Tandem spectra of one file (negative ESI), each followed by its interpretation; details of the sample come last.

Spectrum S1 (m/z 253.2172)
strong (>30%): 209.1554 [C13H21O2- (C3H8 lost)] 253.2167 [C16H29O2- precursor]
medium (5-30%): 127.9375 236.8683
Result: The ion is C16H29O2-. May be an in-source fragment. (p = 0.96). Retention time: 931 s. Collision energy 30.

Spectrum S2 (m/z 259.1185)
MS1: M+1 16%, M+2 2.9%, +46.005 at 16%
strong (>30%): 59.0139 [C2H3O2-] 87.0085 [C3H3O3-] 259.1192 [C12H19O6- precursor]
medium (5-30%): 57.0346 [C3H5O-] 73.0295 [C3H5O2-] 97.0654 [C6H9O-] 99.0453 [C5H7O2-] 113.0614 [C6H9O2-] 143.0717 [C7H11O3-] 150.0352 168.0490
Result: The ion is C12H19O6-. (p = 1.00). Retention time: 931 s. Collision energy 30.

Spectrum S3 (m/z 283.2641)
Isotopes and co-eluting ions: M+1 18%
strong (>30%): 283.2642 [C18H35O2- precursor]
weak (<5%): 83.0500 [C5H7O-] 99.0452 [C5H7O2-] 239.2010 [C15H27O2- (C3H8 lost)]
Result: The ion is C18H35O2-. May be an in-source fragment. (p = 0.98). Retention time: 930 s. Collision energy 30.

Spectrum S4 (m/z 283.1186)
strong (>30%): 83.0503 [C5H7O-] 99.0449 [C5H7O2-]
Result: The ion is C14H19O6-. (p = 0.92). Retention time: 932 s. Collision energy 30.

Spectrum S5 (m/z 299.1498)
strong (>30%): 57.0352 [C3H5O-] 59.0137 [C2H3O2-] 87.0092 [C3H3O3-] 113.0609 [C6H9O2-] 143.0719 [C7H11O3-] 147.8628 299.1499 [C15H23O6- precursor]
medium (5-30%): 260.1276
Result: The ion is C15H23O6-. (p = 0.98). Retention time: 929 s. Collision energy 30.

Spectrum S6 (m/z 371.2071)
strong (>30%): 59.0137 [C2H3O2-]
medium (5-30%): 87.0086 [C3H3O3-] 143.0709 [C7H11O3-] 187.2042 247.9753 279.8656 371.2059 [C19H31O7- precursor]
Result: The ion is C19H31O7-. (p = 0.96). Retention time: 930 s. Collision energy 30.

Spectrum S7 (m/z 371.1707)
strong (>30%): 59.0139 [C2H3O2-]
medium (5-30%): 53.0057 87.0090 [C3H3O3-] 175.8011
Result: The ion is C18H27O8-. (p = 0.91). Retention time: 928 s. Collision energy 30.

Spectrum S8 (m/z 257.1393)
strong (>30%): 59.0137 [C2H3O2-] 87.0087 [C3H3O3-] 137.0609 [C8H9O2-] 153.0921 [C9H13O2-] 257.1397 [C13H21O5- precursor]
medium (5-30%): 57.0343 [C3H5O-] 142.1783 195.1764
Result: The ion is C13H21O5-. (p = 1.00). Retention time: 931 s. Collision energy 30.

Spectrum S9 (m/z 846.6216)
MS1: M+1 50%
strong (>30%): 281.2487 [C18H33O2-] 283.2640 [C18H35O2-] 772.5869 [C43H83NO8P- (C3H6O2 lost)] 773.6161
medium (5-30%): 168.0430 [C4H11NO4P-] 269.2481 [C17H33O2-] 282.2513 295.2638 [C19H35O2-]
weak (<5%): 253.2186 267.2343 284.2678 297.2814 311.2968 508.3452
Result: [M+CH3COO]- of PC 18:0_18:1, C44H86NO8P (rule-based lipid annotation). Retention time: 929 s. Collision energy 30.

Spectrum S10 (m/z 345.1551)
strong (>30%): 59.0137 [C2H3O2-] 87.0087 [C3H3O3-] 345.1557 [C16H25O8- precursor]
medium (5-30%): 51.9787 54.0215 54.9166 113.0608 [C6H9O2-] 319.0241
Result: The ion is C16H25O8-. (p = 0.97). Retention time: 932 s. Collision energy 30.

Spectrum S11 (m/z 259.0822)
strong (>30%): 59.0139 [C2H3O2-] 87.0085 [C3H3O3-]
medium (5-30%): 99.0452 [C5H7O2-]
Result: The ion is C11H15O7-. (p = 0.99). Retention time: 930 s. Collision energy 30.

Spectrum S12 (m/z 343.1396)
strong (>30%): 59.0139 [C2H3O2-] 87.0092 [C3H3O3-] 99.0451 [C5H7O2-]
medium (5-30%): 82.9720 240.7936 253.0867 [C16H13O3- (H10O5 lost)]
Result: The ion is C16H23O8-. (p = 0.97). Retention time: 930 s. Collision energy 30.

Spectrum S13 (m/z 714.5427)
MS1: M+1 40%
strong (>30%): 281.2486 [C18H33O2-]
medium (5-30%): 269.2485 [C17H33O2-] 282.2520 450.3001 [C22H45NO6P-] 714.5460 [C40H77NO7P- precursor]
weak (<5%): 78.9593 140.0123 [C2H7NO4P-] 241.2183 253.2516 267.2341 269.2818 270.2534 281.2144 432.2892 [C22H43NO5P-]
Result: Likely formula C40H78NO7P ([M-H]-, ion C40H77NO7P-). Likely class: Glycerophospholipids. (p = 0.98). Retention time: 932 s. Collision energy 30.

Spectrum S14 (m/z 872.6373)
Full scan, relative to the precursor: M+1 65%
strong (>30%): 295.2641 [C19H35O2-]
medium (5-30%): 296.2673 520.3423 798.6007 [C45H85NO8P- (C3H6O2 lost)]
weak (<5%): 168.0430 267.2325 281.2494 309.2799 [C20H37O2-] 502.3266 799.6102
Result: Fragments are those of a phosphatidylcholine. Mass fits PC 19:1_19:1, C46H88NO8P, as [M+CH3COO]-. Double-bond positions are not determined. Retention time: 931 s. Collision energy 30.

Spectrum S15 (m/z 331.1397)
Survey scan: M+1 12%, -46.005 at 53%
strong (>30%): 59.0138 [C2H3O2-]
medium (5-30%): 87.0089 [C3H3O3-] 171.0686 271.1180 [C13H19O6- (C2H4O2 lost)]
Result: The ion is C15H23O8-. (p = 0.99). Retention time: 931 s. Collision energy 30.

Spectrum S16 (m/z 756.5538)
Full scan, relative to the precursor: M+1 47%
strong (>30%): 279.2330 [C18H31O2-] 297.2798 [C19H37O2-]
medium (5-30%): 280.2364 281.2486 [C18H33O2-] 295.2643 [C19H35O2-] 756.5552 [C42H79NO8P- precursor]
weak (<5%): 140.0117 [C2H7NO4P-] 196.0380 282.2527 283.2643 293.2488 [C19H33O2-] 298.2836 494.3250 [C24H49NO7P-]
Result: Fragments are those of a phosphatidylethanolamine. Mass fits PE 18:2_19:0, C42H80NO8P, as [M-H]-. Retention time: 929 s. Collision energy 30.

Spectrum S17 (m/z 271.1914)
strong (>30%): 57.0347 [C3H5O-] 59.0137 [C2H3O2-] 87.0090 [C3H3O3-] 183.1038 187.0752 198.9459 221.0068 227.1295 [C12H19O4- (C3H8 lost)] 271.1919 [C15H27O4- precursor]
Result: The ion is C15H27O4-. (p = 0.98). Retention time: 930 s. Collision energy 30.

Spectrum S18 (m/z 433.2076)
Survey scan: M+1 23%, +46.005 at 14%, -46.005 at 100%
strong (>30%): 59.0139 [C2H3O2-] 87.0091 [C3H3O3-] 244.9773
medium (5-30%): 143.0710 [C7H11O3-] 278.1922
Result: The ion is C20H33O10-. Another ion of the same compound would help confirm this. (p = 0.96). Retention time: 932 s. Collision energy 30.

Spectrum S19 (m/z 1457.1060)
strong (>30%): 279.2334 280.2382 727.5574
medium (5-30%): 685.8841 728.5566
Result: Unassigned. Retention time: 931 s. Collision energy 30.

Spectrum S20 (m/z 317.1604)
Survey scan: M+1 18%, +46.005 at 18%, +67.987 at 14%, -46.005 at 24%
strong (>30%): 59.0137 [C2H3O2-] 87.0089 [C3H3O3-] 99.0452 [C5H7O2-] 113.0608 [C6H9O2-] 317.1605 [C15H25O7- precursor]
medium (5-30%): 57.0345 [C3H5O-] 143.0718 [C7H11O3-] 270.7903
Result: The ion is C15H25O7-. (p = 0.92). Retention time: 932 s. Collision energy 30.

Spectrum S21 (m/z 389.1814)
strong (>30%): 59.0138 [C2H3O2-]
medium (5-30%): 87.0086 [C3H3O3-] 99.0453 [C5H7O2-]
weak (<5%): 69.9489 175.1618 329.1632
Result: The ion is C18H29O9-. (p = 0.98). Retention time: 929 s. Collision energy 30.

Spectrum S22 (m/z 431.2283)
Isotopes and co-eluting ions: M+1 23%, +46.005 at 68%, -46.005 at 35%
strong (>30%): 59.0138 [C2H3O2-] 87.0087 [C3H3O3-]
medium (5-30%): 60.0485 97.0660 [C6H9O-] 143.0716 [C7H11O3-] 345.3366
Result: Tentative composition C21H35O9-. (p = 0.85). Retention time: 932 s. Collision energy 30.

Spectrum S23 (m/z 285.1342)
strong (>30%): 57.0347 [C3H5O-] 59.0140 [C2H3O2-] 87.0090 [C3H3O3-] 285.1358 [C14H21O6- precursor]
medium (5-30%): 164.8224 239.1865
Result: The ion is C14H21O6-. (p = 0.90). Retention time: 928 s. Collision energy 30.

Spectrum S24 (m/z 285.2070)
strong (>30%): 59.0138 [C2H3O2-] 267.1953 285.2079 [C16H29O4- precursor]
medium (5-30%): 87.0089 [C3H3O3-] 124.8389
Result: The ion is C16H29O4-. (p = 1.00). Retention time: 931 s. Collision energy 30.

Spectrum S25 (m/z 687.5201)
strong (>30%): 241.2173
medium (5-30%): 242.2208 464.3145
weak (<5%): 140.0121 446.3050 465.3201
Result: No confident match or formula. Retention time: 930 s. Collision energy 30.

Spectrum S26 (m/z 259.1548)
strong (>30%): 59.0138 [C2H3O2-] 87.0087 [C3H3O3-] 99.0451 [C5H7O2-] 259.1550 [C13H23O5- precursor]
medium (5-30%): 93.0941 113.0617 [C6H9O2-] 123.9648 159.0089 179.9729 241.1067
Result: The ion is C13H23O5-. (p = 0.99). Retention time: 933 s. Collision energy 30.

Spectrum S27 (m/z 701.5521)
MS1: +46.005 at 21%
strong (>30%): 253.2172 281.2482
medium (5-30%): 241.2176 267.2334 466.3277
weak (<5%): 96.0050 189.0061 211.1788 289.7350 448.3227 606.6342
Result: Unknown. Retention time: 931 s. Collision energy 30.

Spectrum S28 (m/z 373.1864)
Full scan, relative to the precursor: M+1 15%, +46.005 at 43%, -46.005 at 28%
strong (>30%): 57.0347 [C3H5O-] 59.0138 [C2H3O2-] 87.0087 [C3H3O3-] 373.1835 [C18H29O8- precursor]
medium (5-30%): 70.9997 88.1175 113.0615 [C6H9O2-] 152.0514 351.8999
Result: The ion is C18H29O8-. (p = 0.98). Retention time: 932 s. Collision energy 30.

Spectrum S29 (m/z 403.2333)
strong (>30%): 59.0138 [C2H3O2-]
medium (5-30%): 57.0345 [C3H5O-] 113.0606 [C6H9O2-] 204.2504 280.1582
Result: The ion is C20H35O8-. (p = 0.96). Retention time: 931 s. Collision energy 30.

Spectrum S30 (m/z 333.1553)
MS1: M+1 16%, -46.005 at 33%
strong (>30%): 57.0349 [C3H5O-] 59.0138 [C2H3O2-] 87.0083 [C3H3O3-]
medium (5-30%): 200.7947 251.7498 333.1530 [C15H25O8- precursor]
Result: The ion is C15H25O8-. (p = 0.98). Retention time: 931 s. Collision energy 30.

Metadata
Instrument: Thermo Orbitrap ID-X Tribrid
Study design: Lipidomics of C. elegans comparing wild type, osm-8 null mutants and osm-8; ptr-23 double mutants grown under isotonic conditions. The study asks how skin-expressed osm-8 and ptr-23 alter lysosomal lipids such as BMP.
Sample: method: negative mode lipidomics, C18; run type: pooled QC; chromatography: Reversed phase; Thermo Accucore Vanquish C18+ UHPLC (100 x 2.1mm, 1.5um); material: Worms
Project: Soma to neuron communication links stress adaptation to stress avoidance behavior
